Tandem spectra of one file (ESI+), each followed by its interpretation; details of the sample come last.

{"SpectrumId": 1, "PrecursorCharge": "1+", "PrecursorMz": 299.0914, "x": [199.074, 211.076, 212.082, 225.058, 227.071, 228.077, 238.062, 240.079, 243.101, 244.105, 254.056, 255.065, 256.069, 266.059, 267.067, 283.060, 284.067, 285.066, 299.091], "height": [3, 2, 2, 2, 3, 2, 3, 3, 9, 2, 2, 12, 2, 2, 2, 26, 13, 2, 100], "label": ["C13H11O2+", "C14H11O2+", "", "", "C14H11O3+", "", "C15H10O3+•", "", "C15H15O3+", "", "", "C15H11O4+", "", "", "", "C16H11O5+", "C16H12O5+•", "", "C17H15O5+ (precursor)"]}
Annotation: Likely formula C17H14O5 ([M+H]+, ion C17H15O5+). Eluted at 6.9 min.
Chance of each structure for C17H14O5 [M+H]+: 3-(3,4-dimethoxyphenyl)-7-hydroxy-2H-chromen-2-one, COc1ccc(-c2cc3ccc(O)cc3oc2=O)cc1OC, p=0.15 | COc1cc2occ(-c3ccc(O)cc3)c(=O)c2cc1OC, p=0.07 | other, p=0.78

{"SpectrumId": 2, "PrecursorCharge": "1+", "PrecursorMz": 522.3540, "x": [184.073, 258.112, 339.289, 340.291, 504.342, 505.348, 522.353], "height": [100, 7, 13, 7, 13, 8, 87], "label": ["C5H15NO4P+", "", "C21H39O3+", "", "C26H51NO6P+", "", "C26H53NO7P+ (precursor)"]}
Annotation: The ion is C26H53NO7P+. Class: Glycerophospholipids. Eluted at 13.4 min.

{"SpectrumId": 3, "PrecursorCharge": "1+", "PrecursorMz": 727.5365, "x": [207.209, 266.248, 285.257, 286.261, 292.263, 302.284, 344.292, 362.304, 442.269, 550.496, 551.497, 559.507, 560.504, 568.508, 569.511, 570.513, 586.518, 587.522, 588.523, 589.533, 648.475, 666.479, 700.528, 710.527, 713.514, 715.534, 727.535], "height": [7, 10, 22, 6, 11, 12, 10, 13, 4, 16, 5, 14, 6, 36, 11, 11, 100, 42, 10, 7, 5, 6, 6, 6, 5, 5, 5], "label": ["C15H27+", "C17H32NO+", "C21H33+", "", "C19H34NO+", "C21H36N+", "", "C23H40NO2+", "C23H41NO5P+", "", "", "", "C36H66NO3+", "C38H66NO2+", "", "", "C38H68NO3+", "", "", "", "C38H67NO5P+", "", "C39H75NO7P+", "", "", "", "C40H76N2O7P+ (precursor)"]}
Annotation: Likely formula C40H75N2O7P ([M+H]+, ion C40H76N2O7P+). Class: Organic phosphoric acids and derivatives. Eluted at 14.7 min.

{"SpectrumId": 4, "PrecursorCharge": "1+", "PrecursorMz": 606.5438, "x": [249.222, 261.257, 266.247, 267.250, 275.276, 287.272, 292.297, 304.299, 305.303, 311.258, 322.273, 322.309, 323.315, 332.294, 337.272, 362.304, 363.309, 380.312, 381.316, 524.515, 525.518, 540.512, 541.516, 552.511, 553.516, 570.521, 571.527, 572.522, 573.480, 574.492, 588.532], "height": [11, 7, 68, 7, 7, 19, 7, 100, 23, 5, 8, 27, 7, 9, 7, 39, 10, 5, 5, 13, 6, 14, 11, 29, 13, 28, 20, 5, 5, 7, 6], "label": ["C17H29O+", "C19H33+", "C17H32NO+", "", "", "C21H35+", "", "C21H38N+", "", "C19H35O3+", "C20H36NO2+", "C21H40NO+", "", "C22H38NO+", "C21H37O3+", "C23H40NO2+", "", "", "", "", "", "C37H66NO+", "C34H69O4+", "", "", "C38H68NO2+", "", "", "", "", "C38H70NO3+"]}
Annotation: The ion is C38H72NO4+. Eluted at 18.8 min.

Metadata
Organism: Sorangium cellulosum
MS platform: maXis 4G
Sample metadata: strain: So ce38; extract: culture extract; method: auto-MS2; medium: A medium
Data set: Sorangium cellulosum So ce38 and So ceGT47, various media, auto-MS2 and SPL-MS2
